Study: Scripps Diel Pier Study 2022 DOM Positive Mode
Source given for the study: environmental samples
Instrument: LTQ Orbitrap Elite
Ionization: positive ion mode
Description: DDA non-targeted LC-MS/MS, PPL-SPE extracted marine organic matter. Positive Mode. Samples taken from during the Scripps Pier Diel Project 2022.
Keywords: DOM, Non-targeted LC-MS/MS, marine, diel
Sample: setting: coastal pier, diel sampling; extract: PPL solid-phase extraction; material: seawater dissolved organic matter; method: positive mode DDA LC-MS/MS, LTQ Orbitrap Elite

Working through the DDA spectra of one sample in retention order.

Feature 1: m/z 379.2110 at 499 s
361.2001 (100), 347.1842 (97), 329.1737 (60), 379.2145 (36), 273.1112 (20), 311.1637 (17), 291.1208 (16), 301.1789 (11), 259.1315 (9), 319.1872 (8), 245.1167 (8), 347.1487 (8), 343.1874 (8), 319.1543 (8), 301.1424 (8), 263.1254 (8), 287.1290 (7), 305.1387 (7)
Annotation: Ion C21H31O6+, likely [M+H]+ of C21H30O6; structure open. Estimated probability 0.78.
Annotated peaks: 245.1167 = C15H17O3+ loss of C6H14O3; 259.1315 = C16H19O3+ loss of C5H12O3; 291.1208 = C16H19O5+ loss of C5H12O; 301.1424 = C18H21O4+ loss of C3H10O2; 301.1789 = C19H25O3+ loss of C2H6O3; 311.1637 = C20H23O3+ loss of CH8O3; 329.1737 = C20H25O4+ loss of CH6O2; 347.1842 = C20H27O5+ loss of CH4O; 361.2001 = C21H29O5+ loss of H2O; 379.2145 = precursor

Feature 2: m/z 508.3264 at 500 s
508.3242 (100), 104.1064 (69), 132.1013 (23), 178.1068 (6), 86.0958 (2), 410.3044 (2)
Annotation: Composition C28H46NO7+; not identified further. Estimated probability 0.93.
Annotated peaks: 104.1064 = C5H14NO+; 132.1013 = C6H14NO2+; 178.1068 = C7H16NO4+; 508.3242 = precursor

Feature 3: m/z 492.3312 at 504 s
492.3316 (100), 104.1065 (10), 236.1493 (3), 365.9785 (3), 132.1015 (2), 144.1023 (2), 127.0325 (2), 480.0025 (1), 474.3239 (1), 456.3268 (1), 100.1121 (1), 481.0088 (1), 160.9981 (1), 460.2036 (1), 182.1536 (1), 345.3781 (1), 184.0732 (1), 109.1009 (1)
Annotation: Fragments are those of a lyso-DGTS or lyso-DGTA betaine lipid. Mass fits LDGTS 18:5, C28H45NO6, as [M+H]+. Double-bond position and branching are not determined.
Annotated peaks: 100.1121 = C6H14N+; 109.1009 = C8H13+; 132.1015 = C6H14NO2+; 144.1023 = C7H14NO2+; 182.1536 = C11H20NO+; 492.3316 = precursor

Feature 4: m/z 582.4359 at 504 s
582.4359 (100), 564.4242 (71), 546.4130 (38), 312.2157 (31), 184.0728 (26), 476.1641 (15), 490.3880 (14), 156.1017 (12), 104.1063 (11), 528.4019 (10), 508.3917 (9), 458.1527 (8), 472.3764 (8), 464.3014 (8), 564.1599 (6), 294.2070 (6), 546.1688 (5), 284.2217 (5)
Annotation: Level 4: C33H59NO7 | [M+H]+.
Annotated peaks: 104.1063 = C5H14NO+; 156.1017 = C8H14NO2+; 184.0728 = C9H12O4+•; 284.2217 = C16H30NO3+; 312.2157 = C17H30NO4+; 472.3764 = C30H50NO3+ loss of C3H10O4; 490.3880 = C30H52NO4+ loss of C3H8O3; 528.4019 = C33H54NO4+ loss of 3 H2O; 546.4130 = C33H56NO5+ loss of 2 H2O; 564.4242 = C33H58NO6+ loss of H2O; 582.4359 = precursor

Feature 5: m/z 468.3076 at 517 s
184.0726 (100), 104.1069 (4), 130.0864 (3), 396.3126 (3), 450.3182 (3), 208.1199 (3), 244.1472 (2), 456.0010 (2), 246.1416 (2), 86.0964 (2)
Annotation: [M+H]+ of LPC 14:0, C22H46NO7P (rule-based lipid annotation).
Annotated peaks: 104.1069 = C5H14NO+; 184.0726 = C5H15NO4P+

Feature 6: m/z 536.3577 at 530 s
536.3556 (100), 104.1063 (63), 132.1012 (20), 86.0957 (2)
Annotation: Level 4: C30H49NO7 | [M+H]+.
Annotated peaks: 104.1063 = C5H14NO+; 132.1012 = C6H14NO2+; 536.3556 = precursor

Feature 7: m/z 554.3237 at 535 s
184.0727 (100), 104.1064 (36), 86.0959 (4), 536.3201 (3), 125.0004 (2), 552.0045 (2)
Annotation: [M+H]+ of LPC 21:6, C29H48NO7P (rule-based lipid annotation).
Annotated peaks: 86.0959 = C5H12N+; 104.1064 = C5H14NO+; 184.0727 = C5H15NO4P+

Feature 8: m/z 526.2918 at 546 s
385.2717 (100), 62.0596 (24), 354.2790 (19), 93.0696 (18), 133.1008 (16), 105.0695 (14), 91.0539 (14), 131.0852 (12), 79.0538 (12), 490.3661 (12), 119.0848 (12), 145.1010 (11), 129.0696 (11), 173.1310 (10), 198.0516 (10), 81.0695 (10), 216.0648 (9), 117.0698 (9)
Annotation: Lipid: LPE 22:6 (C27H44NO7P, [M+H]+).
Annotated peaks: 62.0596 = C2H8NO+; 79.0538 = C6H7+; 81.0695 = C6H9+; 91.0539 = C7H7+; 93.0696 = C7H9+; 105.0695 = C8H9+; 117.0698 = C9H9+; 119.0848 = C9H11+; 129.0696 = C10H9+; 131.0852 = C10H11+; 133.1008 = C10H13+; 145.1010 = C11H13+; 173.1310 = C13H17+; 198.0516 = C5H13NO5P+; 216.0648 = C12H10NO3+; 385.2717 = C25H37O3+ loss of C2H8NO4P

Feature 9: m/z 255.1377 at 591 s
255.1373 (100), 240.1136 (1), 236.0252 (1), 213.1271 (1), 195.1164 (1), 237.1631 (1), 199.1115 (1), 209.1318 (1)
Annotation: Composition C17H19O2+; not identified further. Estimated probability 0.98.
Ranked candidates for C17H18O2 [M+H]+: CC=C1C(=O)C(=C2C=C(C)CC(C)=C2)C(=O)C1=CC (0.11); other (0.89)
Annotated peaks: 195.1164 = C15H15+ loss of C2H4O2; 199.1115 = C14H15O+ loss of C3H4O; 209.1318 = C16H17+ loss of CH2O2; 213.1271 = C15H17O+ loss of C2H2O; 240.1136 = C16H16O2+•; 255.1373 = precursor

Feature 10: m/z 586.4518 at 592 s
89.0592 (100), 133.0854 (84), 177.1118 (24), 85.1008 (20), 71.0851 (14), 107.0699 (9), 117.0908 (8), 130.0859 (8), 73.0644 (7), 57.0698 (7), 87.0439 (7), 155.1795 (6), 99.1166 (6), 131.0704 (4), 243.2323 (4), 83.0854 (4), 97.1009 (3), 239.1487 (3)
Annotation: Composition C29H64NO10+; not identified further. Likely class: Organooxygen compounds. Estimated probability 1.00.
Annotated peaks: 57.0698 = C4H9+; 71.0851 = C5H11+; 73.0644 = C4H9O+; 85.1008 = C6H13+; 87.0439 = C4H7O2+; 89.0592 = C4H9O2+; 99.1166 = C7H15+; 107.0699 = C4H11O3+; 117.0908 = C6H13O2+; 133.0854 = C6H13O3+; 155.1795 = C11H23+; 177.1118 = C8H17O4+

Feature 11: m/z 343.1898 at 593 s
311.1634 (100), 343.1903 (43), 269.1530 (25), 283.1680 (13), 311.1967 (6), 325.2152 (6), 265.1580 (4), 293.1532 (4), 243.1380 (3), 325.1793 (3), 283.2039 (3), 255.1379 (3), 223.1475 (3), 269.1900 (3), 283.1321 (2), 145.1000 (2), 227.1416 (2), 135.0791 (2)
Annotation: Composition C21H27O4+; not identified further. Estimated probability 1.00.
Annotated peaks: 265.1580 = C19H21O+ loss of C2H6O3; 269.1530 = C18H21O2+ loss of C3H6O2; 283.1680 = C19H23O2+ loss of C2H4O2; 293.1532 = C20H21O2+ loss of CH6O2; 311.1634 = C20H23O3+ loss of CH4O; 343.1903 = precursor

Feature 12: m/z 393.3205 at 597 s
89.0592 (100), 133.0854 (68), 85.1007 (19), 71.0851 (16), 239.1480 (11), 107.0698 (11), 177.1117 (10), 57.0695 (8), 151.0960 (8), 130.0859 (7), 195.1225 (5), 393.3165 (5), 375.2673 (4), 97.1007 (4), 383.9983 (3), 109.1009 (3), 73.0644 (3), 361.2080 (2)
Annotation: Ion C21H45O6+, likely [M+H]+ of C21H44O6; structure open. Estimated probability 0.97.
Ranked candidates for C21H44O6 [M+H]+: 2-[2-[2-[2-(2-undecoxyethoxy)ethoxy]ethoxy]ethoxy]ethanol, CCCCCCCCCCCOCCOCCOCCOCCOCCO (0.43); CCCCCCCC(C)CCOCCOCCOCCOCCOCCO (0.03); CCCCCCC(C)CCCOCCOCCOCCOCCOCCO (0.03); other (0.51)
Annotated peaks: 57.0695 = C4H9+; 71.0851 = C5H11+; 85.1007 = C6H13+; 107.0698 = C4H11O3+; 151.0960 = C6H15O4+; 195.1225 = C8H19O5+ loss of C13H26O; 239.1480 = C10H23O6+ loss of C11H22; 393.3165 = precursor

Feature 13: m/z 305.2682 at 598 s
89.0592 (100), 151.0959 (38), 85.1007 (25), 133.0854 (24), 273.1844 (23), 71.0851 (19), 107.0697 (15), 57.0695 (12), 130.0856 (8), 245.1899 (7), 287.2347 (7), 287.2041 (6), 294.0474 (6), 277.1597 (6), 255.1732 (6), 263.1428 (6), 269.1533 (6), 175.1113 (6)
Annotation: Ion C17H37O4+, likely [M+H]+ of C17H36O4; structure open. Likely class: Organooxygen compounds. Estimated probability 0.97.
Ranked candidates for C17H36O4 [M+H]+: 2-[2-(2-undecoxyethoxy)ethoxy]ethanol, CCCCCCCCCCCOCCOCCOCCO (0.44); other (0.56)
Annotated peaks: 57.0695 = C4H9+; 71.0851 = C5H11+; 85.1007 = C6H13+; 107.0697 = C4H11O3+ loss of C13H26O; 151.0959 = C6H15O4+ loss of C11H22

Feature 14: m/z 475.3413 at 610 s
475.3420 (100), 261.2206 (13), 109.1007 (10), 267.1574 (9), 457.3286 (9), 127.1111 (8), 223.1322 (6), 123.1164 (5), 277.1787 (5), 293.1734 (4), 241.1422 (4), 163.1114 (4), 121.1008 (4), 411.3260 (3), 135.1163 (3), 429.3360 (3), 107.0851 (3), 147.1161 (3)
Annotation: Composition C29H47O5+; not identified further. Estimated probability 0.99.
Annotated peaks: 107.0851 = C8H11+; 109.1007 = C8H13+; 121.1008 = C9H13+; 123.1164 = C9H15+; 127.1111 = C8H15O+; 135.1163 = C10H15+; 147.1161 = C11H15+; 163.1114 = C11H15O+; 223.1322 = C13H19O3+; 241.1422 = C13H21O4+; 261.2206 = C18H29O+; 267.1574 = C15H23O4+; 277.1787 = C17H25O3+ loss of C12H22O2; 293.1734 = C17H25O4+ loss of C12H22O; 457.3286 = C29H45O4+ loss of H2O; 475.3420 = precursor

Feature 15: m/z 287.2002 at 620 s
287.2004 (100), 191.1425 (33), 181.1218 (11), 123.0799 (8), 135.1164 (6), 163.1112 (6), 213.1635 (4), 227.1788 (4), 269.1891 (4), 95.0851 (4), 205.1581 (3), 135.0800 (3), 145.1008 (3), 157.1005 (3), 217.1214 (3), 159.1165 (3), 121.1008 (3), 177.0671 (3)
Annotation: Composition C19H27O2+; not identified further. Estimated probability 1.00.
Annotated peaks: 95.0851 = C7H11+ loss of C12H16O2; 121.1008 = C9H13+ loss of C10H14O2; 123.0799 = C8H11O+ loss of C11H16O; 135.0800 = C9H11O+ loss of C10H16O; 135.1164 = C10H15+ loss of C9H12O2; 145.1008 = C11H13+ loss of C8H14O2; 157.1005 = C12H13+ loss of C7H14O2; 159.1165 = C12H15+ loss of C7H12O2; 163.1112 = C11H15O+ loss of C8H12O; 181.1218 = C11H17O2+ loss of C8H10; 191.1425 = C13H19O+ loss of C6H8O; 205.1581 = C14H21O+ loss of C5H6O; 213.1635 = C16H21+ loss of C3H6O2; 217.1214 = C14H17O2+ loss of C5H10; 227.1788 = C17H23+ loss of C2H4O2; 269.1891 = C19H25O+ loss of H2O; 287.2004 = precursor

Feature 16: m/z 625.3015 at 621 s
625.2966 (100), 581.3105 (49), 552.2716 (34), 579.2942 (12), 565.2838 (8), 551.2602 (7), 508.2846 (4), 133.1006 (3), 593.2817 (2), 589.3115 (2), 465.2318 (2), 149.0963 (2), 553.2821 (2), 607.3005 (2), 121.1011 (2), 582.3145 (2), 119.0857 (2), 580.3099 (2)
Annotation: Composition C36H41N4O6+; not identified further. Likely class: Tetrapyrroles and derivatives. Estimated probability 0.96.
Ranked candidates for C36H40N4O6 [M+H]+: C=Cc1c(C)c2cc3nc(c(CC(=O)OC)c4nc(cc5[nH]c(cc1[nH]2)c(C)c5CC)C(C)=C4C(=O)O)C(CCC(=O)OC)C3C (0.40); C=Cc1c2[nH]c(c1C)C=c1[nH]c(c(C)c1CC(=O)O)=Cc1[nH]c(c(CCC(=O)OC)c1C)C=c1[nH]c(c(C)c1CCC(=O)OC)=C2 (in silico) (0.03); other (0.57)
Annotated peaks: 133.1006 = C10H13+; 149.0963 = C10H13O+; 465.2318 = C34H29N2+ loss of C2H12N2O6; 552.2716 = C35H38NO5+ loss of CH3N3O; 579.2942 = C35H39N4O4+ loss of CH2O2; 581.3105 = C35H41N4O4+ loss of CO2; 625.2966 = precursor

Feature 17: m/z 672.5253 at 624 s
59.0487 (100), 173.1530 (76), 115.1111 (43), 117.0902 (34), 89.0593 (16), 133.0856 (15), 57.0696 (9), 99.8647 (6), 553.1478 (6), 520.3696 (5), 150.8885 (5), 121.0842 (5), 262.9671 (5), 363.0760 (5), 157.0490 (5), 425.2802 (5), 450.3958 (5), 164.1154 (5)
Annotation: Ion C34H74NO11+, likely [M+NH4]+ of C34H70O11; structure open. Likely class: Organooxygen compounds. Estimated probability 0.94.
Ranked candidates for C34H70O11 [M+NH4]+: CCCCOC(C)COC(C)COC(C)COC(C)COC(C)COC(C)COC(C)COC(C)COC(C)COC(C)CO (0.20); CCCCOCC(C)OCC(C)OCC(C)OCC(C)OCC(C)OCC(C)OCC(C)OCC(C)OCC(C)OCC(C)O (in silico) (0.18); other (0.62)
Annotated peaks: 57.0696 = C4H9+; 59.0487 = C3H7O+; 89.0593 = C4H9O2+; 115.1111 = C7H15O+; 117.0902 = C6H13O2+; 133.0856 = C6H13O3+; 157.0490 = C7H9O4+; 173.1530 = C10H21O2+

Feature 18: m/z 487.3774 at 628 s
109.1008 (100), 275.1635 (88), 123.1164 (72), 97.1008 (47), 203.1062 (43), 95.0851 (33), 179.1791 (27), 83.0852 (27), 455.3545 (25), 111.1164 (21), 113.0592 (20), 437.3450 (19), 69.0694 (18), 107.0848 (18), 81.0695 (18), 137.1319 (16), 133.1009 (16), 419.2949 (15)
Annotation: Composition C31H51O4+; not identified further. Estimated probability 1.00.
Annotated peaks: 69.0694 = C5H9+; 81.0695 = C6H9+; 83.0852 = C6H11+; 95.0851 = C7H11+; 97.1008 = C7H13+; 107.0848 = C8H11+; 109.1008 = C8H13+; 111.1164 = C8H15+; 113.0592 = C6H9O2+; 123.1164 = C9H15+; 133.1009 = C10H13+; 137.1319 = C10H17+; 179.1791 = C13H23+; 203.1062 = C13H15O2+; 275.1635 = C17H23O3+

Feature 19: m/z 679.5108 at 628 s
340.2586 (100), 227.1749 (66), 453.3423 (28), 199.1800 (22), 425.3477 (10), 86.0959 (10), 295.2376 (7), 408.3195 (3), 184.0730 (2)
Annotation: Composition C36H67N6O6+; not identified further. Likely class: Carboxylic acids and derivatives. Estimated probability 0.99.
Annotated peaks: 86.0959 = C5H12N+; 199.1800 = C11H23N2O+; 227.1749 = C12H23N2O2+; 295.2376 = C17H31N2O2+; 340.2586 = C18H34N3O3+; 425.3477 = C23H45N4O3+; 453.3423 = C24H45N4O4+

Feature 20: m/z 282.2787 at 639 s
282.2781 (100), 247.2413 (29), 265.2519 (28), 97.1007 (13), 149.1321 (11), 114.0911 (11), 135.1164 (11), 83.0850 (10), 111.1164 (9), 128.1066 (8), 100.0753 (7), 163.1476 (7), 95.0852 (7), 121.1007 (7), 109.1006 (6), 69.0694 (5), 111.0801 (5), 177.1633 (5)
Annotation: Composition C18H36NO+; not identified further. Likely class: Fatty Acyls. Estimated probability 1.00.
Annotated peaks: 69.0694 = C5H9+; 83.0850 = C6H11+ loss of C12H25NO; 95.0852 = C7H11+ loss of C11H25NO; 97.1007 = C7H13+ loss of C11H23NO; 100.0753 = C5H10NO+ loss of C13H26; 109.1006 = C8H13+ loss of C10H23NO; 111.0801 = C7H11O+ loss of C11H25N; 111.1164 = C8H15+ loss of C10H21NO; 114.0911 = C6H12NO+ loss of C12H24; 121.1007 = C9H13+ loss of C9H23NO; 128.1066 = C7H14NO+ loss of C11H22; 135.1164 = C10H15+ loss of C8H21NO; 149.1321 = C11H17+ loss of C7H19NO; 247.2413 = C18H31+ loss of H2O + NH3; 265.2519 = C18H33O+ loss of NH3; 282.2781 = precursor

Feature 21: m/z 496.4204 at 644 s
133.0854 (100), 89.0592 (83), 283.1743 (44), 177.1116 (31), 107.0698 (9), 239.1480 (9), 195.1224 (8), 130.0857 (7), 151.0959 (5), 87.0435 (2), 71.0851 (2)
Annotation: Ion C26H58NO7+, likely [M+NH4]+ of C26H54O7; structure open. Likely class: Organooxygen compounds. Estimated probability 0.91.
Ranked candidates for C26H54O7 [M+NH4]+: 3,6,9,12,15,18-Hexaoxadotriacontan-1-ol, CCCCCCCCCCCCCCOCCOCCOCCOCCOCCOCCO (0.30); CCCCCCCCCCCCC(C)OCCOCCOCCOCCOCCOCCO (in silico) (0.07); other (0.63)
Annotated peaks: 107.0698 = C4H11O3+; 151.0959 = C6H15O4+; 195.1224 = C8H19O5+; 239.1480 = C10H23O6+; 283.1743 = C12H27O7+

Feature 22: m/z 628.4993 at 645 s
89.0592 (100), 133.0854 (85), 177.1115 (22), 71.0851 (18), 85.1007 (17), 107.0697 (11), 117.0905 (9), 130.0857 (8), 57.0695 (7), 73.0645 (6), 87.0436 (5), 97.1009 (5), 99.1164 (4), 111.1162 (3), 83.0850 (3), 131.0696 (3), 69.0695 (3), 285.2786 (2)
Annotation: Composition C32H70NO10+; not identified further. Likely class: Organooxygen compounds. Estimated probability 0.99.
Annotated peaks: 57.0695 = C4H9+; 71.0851 = C5H11+; 73.0645 = C4H9O+; 85.1007 = C6H13+; 87.0436 = C4H7O2+; 89.0592 = C4H9O2+; 97.1009 = C7H13+; 107.0697 = C4H11O3+; 117.0905 = C6H13O2+; 133.0854 = C6H13O3+; 177.1115 = C8H17O4+

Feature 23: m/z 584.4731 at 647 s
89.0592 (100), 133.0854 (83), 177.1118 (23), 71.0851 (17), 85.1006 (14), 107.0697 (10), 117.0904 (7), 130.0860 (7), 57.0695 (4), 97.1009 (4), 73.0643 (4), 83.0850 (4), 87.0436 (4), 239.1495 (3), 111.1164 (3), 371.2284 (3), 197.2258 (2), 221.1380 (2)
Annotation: Composition C30H66NO9+; not identified further. Likely class: Organooxygen compounds. Estimated probability 0.97.
Annotated peaks: 57.0695 = C4H9+; 71.0851 = C5H11+; 73.0643 = C4H9O+; 83.0850 = C6H11+; 85.1006 = C6H13+; 89.0592 = C4H9O2+; 97.1009 = C7H13+; 107.0697 = C4H11O3+; 117.0904 = C6H13O2+; 133.0854 = C6H13O3+; 177.1118 = C8H17O4+

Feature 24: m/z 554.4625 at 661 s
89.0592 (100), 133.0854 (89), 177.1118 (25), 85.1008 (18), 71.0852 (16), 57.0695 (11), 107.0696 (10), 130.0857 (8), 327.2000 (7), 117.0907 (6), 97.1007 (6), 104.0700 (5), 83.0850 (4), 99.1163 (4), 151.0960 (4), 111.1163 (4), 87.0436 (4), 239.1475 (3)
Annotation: Ion C29H64NO8+, likely [M+NH4]+ of C29H60O8; structure open. Likely class: Organooxygen compounds. Estimated probability 0.95.
Ranked candidates for C29H60O8 [M+NH4]+: CCCCCCCCCCCCCCCOCCOCCOCCOCCOCCOCCOCCO (0.48); other (0.52)
Annotated peaks: 57.0695 = C4H9+; 71.0852 = C5H11+; 83.0850 = C6H11+; 85.1008 = C6H13+; 97.1007 = C7H13+; 99.1163 = C7H15+; 107.0696 = C4H11O3+; 117.0907 = C6H13O2+; 151.0960 = C6H15O4+; 327.2000 = C14H31O8+

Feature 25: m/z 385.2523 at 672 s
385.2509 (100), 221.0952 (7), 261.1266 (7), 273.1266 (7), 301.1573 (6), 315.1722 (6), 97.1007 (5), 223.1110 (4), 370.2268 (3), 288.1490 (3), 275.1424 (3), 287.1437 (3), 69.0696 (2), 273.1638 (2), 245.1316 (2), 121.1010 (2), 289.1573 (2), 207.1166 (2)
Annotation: Formula only (level 4): ion C28H33O+; adduct uncertain.
Annotated peaks: 69.0696 = C5H9+; 97.1007 = C7H13+; 121.1010 = C9H13+; 207.1166 = C16H15+ loss of C12H18O; 221.0952 = C16H13O+ loss of C12H20; 223.1110 = C16H15O+ loss of C12H18; 245.1316 = C19H17+ loss of C9H16O; 261.1266 = C19H17O+ loss of C9H16; 273.1266 = C20H17O+ loss of C8H16; 275.1424 = C20H19O+ loss of C8H14; 288.1490 = C21H20O+•; 289.1573 = C21H21O+ loss of C7H12; 301.1573 = C22H21O+ loss of C6H12; 315.1722 = C23H23O+ loss of C5H10; 370.2268 = C27H30O+•; 385.2509 = precursor

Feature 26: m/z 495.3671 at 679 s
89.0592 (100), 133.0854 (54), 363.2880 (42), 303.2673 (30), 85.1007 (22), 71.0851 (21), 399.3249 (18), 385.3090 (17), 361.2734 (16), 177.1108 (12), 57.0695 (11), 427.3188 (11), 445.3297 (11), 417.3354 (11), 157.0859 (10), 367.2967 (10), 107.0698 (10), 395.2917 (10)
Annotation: Ion C29H51O6+, likely [M+H]+ of C29H50O6; structure open. Estimated probability 0.94.
Annotated peaks: 57.0695 = C4H9+; 71.0851 = C5H11+; 85.1007 = C6H13+; 107.0698 = C4H11O3+; 157.0859 = C8H13O3+; 303.2673 = C21H35O+ loss of C8H16O5; 361.2734 = C23H37O3+ loss of C6H14O3; 363.2880 = C23H39O3+ loss of C6H12O3; 385.3090 = C26H41O2+ loss of C3H10O4; 395.2917 = C27H39O2+ loss of C2H12O4; 399.3249 = C27H43O2+ loss of C2H8O4; 417.3354 = C27H45O3+ loss of C2H6O3; 427.3188 = C28H43O3+ loss of CH8O3; 445.3297 = C28H45O4+ loss of CH6O2

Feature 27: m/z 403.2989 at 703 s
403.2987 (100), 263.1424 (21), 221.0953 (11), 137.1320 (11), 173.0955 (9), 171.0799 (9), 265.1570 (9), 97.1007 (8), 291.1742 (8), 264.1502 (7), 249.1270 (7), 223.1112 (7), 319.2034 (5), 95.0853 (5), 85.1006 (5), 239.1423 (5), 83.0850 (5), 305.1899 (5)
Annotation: Precursor ion composition C29H39O+; no structure assigned.
Annotated peaks: 83.0850 = C6H11+; 85.1006 = C6H13+; 95.0853 = C7H11+; 97.1007 = C7H13+; 137.1320 = C10H17+; 171.0799 = C12H11O+; 173.0955 = C12H13O+; 221.0953 = C16H13O+ loss of C13H26; 223.1112 = C16H15O+ loss of C13H24; 239.1423 = C17H19O+ loss of C12H20; 249.1270 = C18H17O+ loss of C11H22; 263.1424 = C19H19O+ loss of C10H20; 264.1502 = C19H20O+•; 265.1570 = C19H21O+ loss of C10H18; 291.1742 = C21H23O+ loss of C8H16; 319.2034 = C23H27O+ loss of C6H12; 403.2987 = precursor

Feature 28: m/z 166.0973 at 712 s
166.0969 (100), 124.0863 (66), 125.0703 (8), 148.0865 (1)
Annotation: Ion C8H12N3O+, likely [M+H]+ of C8H11N3O; structure open. Likely class: Organonitrogen compounds. Estimated probability 1.00.
Ranked candidates for C8H11N3O [M+H]+: N-(4,6-dimethylpyrimidin-2-yl)acetamide, CC(=O)Nc1nc(C)cc(C)n1 (0.05); N-(2,5-dimethylpyrimidin-4-yl)acetamide, CC(=O)Nc1nc(C)ncc1C (in silico) (0.05); other (0.90)
Annotated peaks: 124.0863 = C6H10N3+ loss of C2H2O; 125.0703 = C6H9N2O+ loss of C2H3N; 166.0969 = precursor

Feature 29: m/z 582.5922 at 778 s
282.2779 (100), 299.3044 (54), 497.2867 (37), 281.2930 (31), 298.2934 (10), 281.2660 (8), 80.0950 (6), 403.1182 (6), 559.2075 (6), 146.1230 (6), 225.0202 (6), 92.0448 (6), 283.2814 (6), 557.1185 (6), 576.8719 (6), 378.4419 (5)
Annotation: Composition C36H76N3O2+; not identified further. This ion alone may not settle the call. Estimated probability 0.98.
Annotated peaks: 282.2779 = C18H36NO+; 299.3044 = C18H39N2O+
